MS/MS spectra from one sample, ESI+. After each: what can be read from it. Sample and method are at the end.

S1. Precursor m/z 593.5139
strong (>30%): 313.2746 [C19H37O3+] 337.2738 [C21H37O3+]
medium (5-30%): 95.0858 [C7H11+] 109.1006 [C8H13+] 123.1167 [C9H15+] 239.2363 [C16H31O+] 245.2260 [C18H29+] 263.2368 [C18H31O+] 314.2780 338.2773 575.5043 [C37H67O4+] 576.5041
weak (<5%): 81.0702 85.1015 97.1012 107.0849 111.1158 121.1009 133.1008 135.1171 137.1316 147.1166 149.1323 163.1489 175.1459 257.2471 [C16H33O2+] 315.2808 339.2822
Assignment: Likely formula C37H68O5 ([M+H]+, ion C37H69O5+). (p = 1.00). Eluted at 10.6 min.

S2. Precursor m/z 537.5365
strong (>30%): 282.2793 [C18H36NO+]
medium (5-30%): 281.2950 [C18H37N2+] 283.2831 299.3044 300.3077 535.3242
weak (<5%): 537.5294 [C34H69N2O2+ precursor]
Assignment: Likely formula C34H68N2O2 ([M+H]+, ion C34H69N2O2+). (p = 0.98). Eluted at 12.0 min.
Candidates for C34H68N2O2 [M+H]+, with the chance of each: N-[2-(hexadecanoylamino)ethyl]hexadecanamide, CCCCCCCCCCCCCCCC(=O)NCCNC(=O)CCCCCCCCCCCCCCC (0.57); none of these (0.43)

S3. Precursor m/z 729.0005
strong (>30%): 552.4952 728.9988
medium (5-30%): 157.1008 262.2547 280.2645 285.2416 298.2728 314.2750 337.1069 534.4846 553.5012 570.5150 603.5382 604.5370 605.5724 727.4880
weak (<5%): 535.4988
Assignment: No confident match or formula. Eluted at 9.8 min.

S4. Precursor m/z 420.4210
strong (>30%): 336.3263 [C22H42NO+] 420.4208 [C28H54NO+ precursor]
medium (5-30%): 84.0447 [C4H6NO+] 107.0856 [C8H11+] 109.1005 [C8H13+] 135.1167 [C10H15+] 334.3479 337.3300 352.3586 362.3792 [C25H48N+] 364.3582 [C24H46NO+] 365.3608
weak (<5%): 81.0702 [C6H9+] 93.0700 [C7H9+] 100.0756 [C5H10NO+] 110.0982 112.0753 [C6H10NO+] 123.1165 [C9H15+] 137.1322 [C10H17+] 151.1351 168.1397 268.3004 [C18H38N+] 298.3112 [C19H40NO+] 310.3483 320.3326 322.3465 [C22H44N+] 335.3512 338.3420 [C22H44NO+] 346.3478 [C24H44N+] 348.3627 [C24H46N+] 353.3616 360.3635 [C25H46N+] 363.3822 388.3942 [C27H50N+] 402.4125 403.4174
Assignment: Ion C28H54NO+; neutral C28H53NO, RDBE 3; structure open. Eluted at 10.7 min.

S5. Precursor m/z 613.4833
strong (>30%): 335.2582 [C21H35O3+] 613.4828 [C39H65O5+ precursor]
medium (5-30%): 95.0857 [C7H11+] 107.0853 [C8H11+] 109.1012 [C8H13+] 119.0856 [C9H11+] 121.1011 [C9H13+] 123.1167 [C9H15+] 133.1007 [C10H13+] 135.1167 [C10H15+] 145.1011 [C11H13+] 147.1171 [C11H15+] 149.1327 [C11H17+] 159.1168 [C12H15+] 161.1326 [C12H17+] 173.1329 [C13H17+] 175.1477 [C13H19+] 187.1484 [C14H19+] 259.2061 [C18H27O+] 261.2213 [C18H29O+] 333.2426 [C21H33O3+] 336.2623 337.2742 [C21H37O3+] 521.4353 [C36H57O2+] 539.4476 595.4720 [C39H63O4+] 596.4762
weak (<5%): 81.0700 [C6H9+] 93.0703 [C7H9+] 105.0699 [C8H9+] 131.0856 [C10H11+] 137.1327 [C10H17+] 163.1487 [C12H19+] 243.2105 [C18H27+] 262.2253 263.2372 [C18H31O+]
Assignment: The ion is C39H65O5+. Class: Glycerolipids. (p = 1.00). Eluted at 10.2 min.

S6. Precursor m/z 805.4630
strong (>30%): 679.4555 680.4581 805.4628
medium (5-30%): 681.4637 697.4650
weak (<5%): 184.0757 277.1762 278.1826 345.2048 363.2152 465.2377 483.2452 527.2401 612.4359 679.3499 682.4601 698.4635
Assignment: No annotation. Eluted at 10.3 min.

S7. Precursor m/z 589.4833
strong (>30%): 135.1167 [C10H15+] 261.2213 [C18H29O+] 311.2576 [C19H35O3+] 335.2584 [C21H35O3+] 571.4726 [C37H63O4+] 589.4817 [C37H65O5+ precursor]
medium (5-30%): 81.0697 [C6H9+] 93.0700 [C7H9+] 95.0851 [C7H11+] 97.1004 [C7H13+] 107.0854 [C8H11+] 109.1008 [C8H13+] 119.0854 [C9H11+] 121.1007 [C9H13+] 123.1168 [C9H15+] 133.1012 [C10H13+] 137.1303 145.1013 [C11H13+] 147.1170 [C11H15+] 149.1313 159.1164 [C12H15+] 163.1489 [C12H19+] 173.1311 177.1646 [C13H21+] 187.1466 237.2212 [C16H29O+] 243.2111 [C18H27+] 247.2060 [C17H27O+] 262.2245 312.2632 313.2743 [C19H37O3+] 317.2508 336.2629 497.4376 515.4453 [C34H59O3+] 572.4774
Assignment: The ion is C37H65O5+. Class: Glycerolipids. (p = 1.00). Eluted at 10.4 min.

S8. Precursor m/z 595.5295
strong (>30%): 313.2738 [C19H37O3+] 339.2898 [C21H39O3+]
medium (5-30%): 95.0855 [C7H11+] 109.1006 [C8H13+] 265.2538 314.2782 340.2944 577.5200 [C37H69O4+] 578.5232
weak (<5%): 97.1021 111.1163 121.1021 [C9H13+] 123.1165 [C9H15+] 135.1165 139.1109 239.2359 [C16H31O+] 247.2395 257.2483 [C16H33O2+] 275.2597 315.2781 341.2990
Assignment: Tentative composition C37H71O5+. Eluted at 11.0 min.

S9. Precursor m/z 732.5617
strong (>30%): 280.2641 [C18H34NO+] 552.4993 [C34H66NO4+] 553.5034 570.5088 [C34H68NO5+]
medium (5-30%): 262.2535 [C18H32N+] 263.2391 272.2589 [C16H34NO2+] 281.2678 298.2745 [C18H36NO2+] 534.4890 [C34H64NO3+] 535.4904 554.5079 571.5132 595.4721 596.4765
weak (<5%): 245.2269 [C18H29+] 250.2534 299.2757 314.2709 316.2820 317.2860 516.4793 572.5119 728.9995 729.5021
Assignment: Likely formula C40H77NO10 ([M+H]+, ion C40H78NO10+). (p = 0.99). Eluted at 9.7 min.

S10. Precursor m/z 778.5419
strong (>30%): 184.0736 [C5H15NO4P+]
medium (5-30%): 185.0770 335.2582 [C21H35O3+] 337.2742 [C21H37O3+] 778.5382 [C44H77NO8P+ precursor]
weak (<5%): 261.2206 [C18H29O+] 336.2624 338.2773 597.4887 615.4986 [C39H67O5+] 616.4998
Assignment: [M+H]+ of PC 36:6, C44H76NO8P (rule-based lipid annotation). Only the total of carbons and double bonds is known. Eluted at 10.0 min.

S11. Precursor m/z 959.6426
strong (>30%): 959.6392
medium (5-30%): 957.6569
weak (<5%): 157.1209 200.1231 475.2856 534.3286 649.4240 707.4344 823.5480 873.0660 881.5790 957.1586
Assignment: No annotation. Eluted at 11.5 min.

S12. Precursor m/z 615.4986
strong (>30%): 335.2583 [C21H35O3+] 337.2743 [C21H37O3+] 615.4981 [C39H67O5+ precursor]
medium (5-30%): 95.0858 [C7H11+] 107.0855 [C8H11+] 109.1011 [C8H13+] 119.0858 [C9H11+] 121.1010 [C9H13+] 123.1171 [C9H15+] 133.1009 [C10H13+] 135.1168 [C10H15+] 145.1011 [C11H13+] 147.1162 [C11H15+] 149.1317 [C11H17+] 159.1173 [C12H15+] 161.1312 163.1476 [C12H19+] 173.1328 [C13H17+] 175.1489 [C13H19+] 259.2060 [C18H27O+] 261.2216 [C18H29O+] 263.2368 [C18H31O+] 336.2632 338.2785 339.2892 [C21H39O3+] 523.4506 [C36H59O2+] 541.4615 [C36H61O3+] 597.4885 [C39H65O4+] 598.4895
weak (<5%): 81.0704 [C6H9+] 93.0697 [C7H9+] 137.1321 [C10H17+] 187.1481 [C14H19+] 245.2268 [C18H29+] 262.2240 333.2414 [C21H33O3+]
Assignment: The ion is C39H67O5+. Class: Glycerolipids. (p = 1.00). Eluted at 9.9 min.

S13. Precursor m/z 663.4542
strong (>30%): 439.2042 [C26H32O4P+] 495.2664 [C30H40O4P+] 496.2699 551.3295 [C34H48O4P+] 607.3917 [C38H56O4P+]
medium (5-30%): 383.1447 440.2056 497.2720 552.3309 608.3959 663.4532 [C42H64O4P+ precursor]
weak (<5%): 441.2111 553.3378 609.3912
Assignment: Neutral formula C42H63O4P ([M+H]+); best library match Tris(2,4-di-tert-butylphenyl)phosphate, SMILES CC(C)(C)c1ccc(OP(=O)(Oc2ccc(C(C)(C)C)cc2C(C)(C)C)Oc2ccc(C(C)(C)C)cc2C(C)(C)C)c(C(C)(C)C)c1. Eluted at 11.9 min.

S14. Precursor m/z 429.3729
strong (>30%): 165.0913 [C10H13O2+]
medium (5-30%): 149.0965 [C10H13O+] 163.1118 [C11H15O+] 166.0935 177.0912 [C11H13O2+] 191.1066 [C12H15O2+] 205.1222 [C13H17O2+] 219.1381 [C14H19O2+] 233.1523 429.3711 [C29H49O2+ precursor]
weak (<5%): 95.0838 109.1035 135.0768 137.0950 139.0773 145.0996 151.0775 159.1162 [C12H15+] 161.0988 164.1124 165.0494 173.1328 175.1098 177.1244 187.1091 201.1271 203.1083 204.1163 206.1265 215.1408 247.1694 289.2167 [C19H29O2+] 303.2353 317.2475 401.3424 411.3635
Assignment: The ion is C29H49O2+. Class: Prenol lipids. (p = 0.96). Eluted at 10.6 min.

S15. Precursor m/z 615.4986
strong (>30%): 615.4980 [C39H67O5+ precursor]
medium (5-30%): 95.0858 [C7H11+] 109.1008 [C8H13+] 121.1009 [C9H13+] 123.1163 [C9H15+] 133.1010 [C10H13+] 135.1168 [C10H15+] 147.1163 [C11H15+] 149.1326 [C11H17+] 159.1166 [C12H15+] 161.1325 [C12H17+] 163.1473 [C12H19+] 173.1328 [C13H17+] 261.2220 [C18H29O+] 263.2369 [C18H31O+] 335.2586 [C21H35O3+] 336.2637 337.2742 [C21H37O3+] 338.2776 339.2877 523.4512 [C36H59O2+] 541.4605 [C36H61O3+] 597.4880 [C39H65O4+] 598.4925
weak (<5%): 81.0700 [C6H9+] 105.0695 [C8H9+] 107.0850 [C8H11+] 119.0853 [C9H11+] 137.1321 [C10H17+] 145.1024 175.1478 [C13H19+] 177.1630 [C13H21+] 259.2069 262.2247 333.2440 542.4669
Assignment: The ion is C39H67O5+. Class: Glycerolipids. (p = 1.00). Eluted at 10.5 min.

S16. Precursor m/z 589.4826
strong (>30%): 261.2215 [C18H29O+] 311.2590 [C19H35O3+] 335.2581 [C21H35O3+] 571.4744 589.4829 [C37H65O5+ precursor]
medium (5-30%): 81.0703 [C6H9+] 95.0865 [C7H11+] 107.0866 109.1013 [C8H13+] 121.1007 [C9H13+] 123.1171 [C9H15+] 131.0864 [C10H11+] 133.1010 [C10H13+] 135.1163 [C10H15+] 137.1313 145.1018 [C11H13+] 147.1183 149.1320 [C11H17+] 159.1164 [C12H15+] 163.1472 [C12H19+] 173.1327 [C13H17+] 177.1636 [C13H21+] 187.1476 [C14H19+] 219.2112 [C16H27+] 237.2201 243.2117 247.2056 [C17H27O+] 262.2272 312.2619 317.2490 325.2741 [C20H37O3+] 336.2607 337.2703 497.4361 [C34H57O2+] 515.4450 [C34H59O3+] 572.4785
Assignment: The ion is C37H65O5+. Class: Glycerolipids. (p = 1.00). Eluted at 9.8 min.

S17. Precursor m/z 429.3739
strong (>30%): 165.0907 [C10H13O2+]
medium (5-30%): 149.0956 [C10H13O+] 163.1116 [C11H15O+] 164.0841 166.0929 177.0920 191.1088 205.1217 [C13H17O2+] 219.1348 429.3706 [C29H49O2+ precursor]
weak (<5%): 81.0723 109.1007 [C8H13+] 135.0807 136.0888 137.0961 [C9H13O+] 159.1144 173.1337 175.1133 177.1284 178.0932 179.1066 187.1105 192.1138 201.1292 203.1065 215.1411 233.1538 [C15H21O2+] 247.1710 261.1842 289.2174 317.2495 427.3051
Assignment: The ion is C29H49O2+. Class: Prenol lipids. (p = 0.99). Eluted at 11.1 min.
Candidates, with the chance of each: Cc1c(C)c2c(c(C)c1O)C=CC(C)(CCCC(C)CCCC(C)CCCC(C)C)O2 as [M+H]+ (0.12); Tocopherylquinone, CC1=C(C)C(=O)C(CCC(C)(O)CCCC(C)CCCC(C)CCCC(C)C)=C(C)C1=O as [M+H-H2O]+ (0.09); Cc1c(C)c2c(c(C)c1O)CCC(C)(CCCC(C)CCCC(C)CCCC(C)(C)O)O2 as [M+H-H2O]+ (0.04); 13-hydroxy-alpha-tocopherol, Cc1c(C)c2c(c(C)c1O)CCC(C)(CCCC(C)CCCC(C)CCCC(C)CO)O2 as [M+H-H2O]+ (0.03); none of these (0.72)

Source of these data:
Source given for the study: food metagenome
Acquired on: maXis
Sample: material: lemon balm; method: dilution 1x
Project: GFOP - subsets - Qemistree
Tags: food, global foodomics
